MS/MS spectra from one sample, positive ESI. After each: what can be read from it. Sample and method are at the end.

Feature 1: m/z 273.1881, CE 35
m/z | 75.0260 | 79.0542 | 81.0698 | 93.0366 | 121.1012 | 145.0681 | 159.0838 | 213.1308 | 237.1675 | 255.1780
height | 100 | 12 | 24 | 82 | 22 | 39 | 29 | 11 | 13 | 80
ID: Formula only (level 4): ion C15H29O2S+; adduct uncertain. Retention time: 7.5 min.
Annotated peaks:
- 75.0260: C3H7S+
- 79.0542: C6H7+
- 81.0698: C6H9+
- 93.0366: C3H9OS+
- 121.1012: C9H13+
- 145.0681: C7H13OS+
- 159.0838: C8H15OS+
- 213.1308: C12H21OS+
- 237.1675: C15H25S+
- 255.1780: C15H27OS+

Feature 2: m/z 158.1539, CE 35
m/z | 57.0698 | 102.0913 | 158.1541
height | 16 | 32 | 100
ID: Ion C9H20NO+, likely [M+H]+ of C9H19NO; structure open. Confidence 0.98. Retention time: 7.6 min.
Annotated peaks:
- 57.0698: C4H9+
- 102.0913: C5H12NO+
- 158.1541: precursor

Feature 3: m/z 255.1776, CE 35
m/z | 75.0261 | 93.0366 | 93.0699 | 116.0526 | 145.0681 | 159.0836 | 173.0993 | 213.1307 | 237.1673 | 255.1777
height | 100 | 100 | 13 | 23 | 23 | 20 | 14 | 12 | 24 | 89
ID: Precursor ion composition C15H27OS+; no structure assigned. Retention time: 7.7 min.
Annotated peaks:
- 75.0261: C3H7S+
- 93.0366: C3H9OS+
- 93.0699: C7H9+
- 145.0681: C7H13OS+
- 159.0836: C8H15OS+
- 173.0993: C9H17OS+
- 213.1307: C12H21OS+
- 237.1673: C15H25S+
- 255.1777: precursor

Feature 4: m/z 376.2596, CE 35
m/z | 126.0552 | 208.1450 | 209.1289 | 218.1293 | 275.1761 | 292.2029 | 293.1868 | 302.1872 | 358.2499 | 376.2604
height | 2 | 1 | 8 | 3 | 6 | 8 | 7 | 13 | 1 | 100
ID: Composition C21H34N3O3+; not identified further. Likely class: Benzene and substituted derivatives. Confidence 0.94. Retention time: 7.8 min.
Annotated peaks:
- 126.0552: C6H8NO2+
- 208.1450: C11H18N3O+
- 209.1289: C11H17N2O2+
- 218.1293: C12H16N3O+
- 275.1761: C16H23N2O2+
- 293.1868: C16H25N2O3+
- 358.2499: C21H32N3O2+
- 376.2604: precursor

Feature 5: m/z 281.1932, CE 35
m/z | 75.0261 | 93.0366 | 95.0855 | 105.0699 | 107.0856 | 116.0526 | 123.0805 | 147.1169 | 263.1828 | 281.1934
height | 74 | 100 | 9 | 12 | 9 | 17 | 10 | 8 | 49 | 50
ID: Precursor ion composition C17H29OS+; no structure assigned. Retention time: 7.9 min.
Annotated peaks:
- 75.0261: C3H7S+
- 93.0366: C3H9OS+
- 95.0855: C7H11+
- 105.0699: C8H9+
- 107.0856: C8H11+
- 123.0805: C8H11O+
- 147.1169: C11H15+
- 263.1828: C17H27S+
- 281.1934: precursor

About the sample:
Sample origin: Homo sapiens
MS platform: Thermo Orbitrap Fusion Lumos Tribrid
Run details: material: pre-infusion CD19 CAR-T cells; method: reversed-phase positive mode; clinical group: leukemia; outcome: Long term responders; sample source: CAR-T cells
Title: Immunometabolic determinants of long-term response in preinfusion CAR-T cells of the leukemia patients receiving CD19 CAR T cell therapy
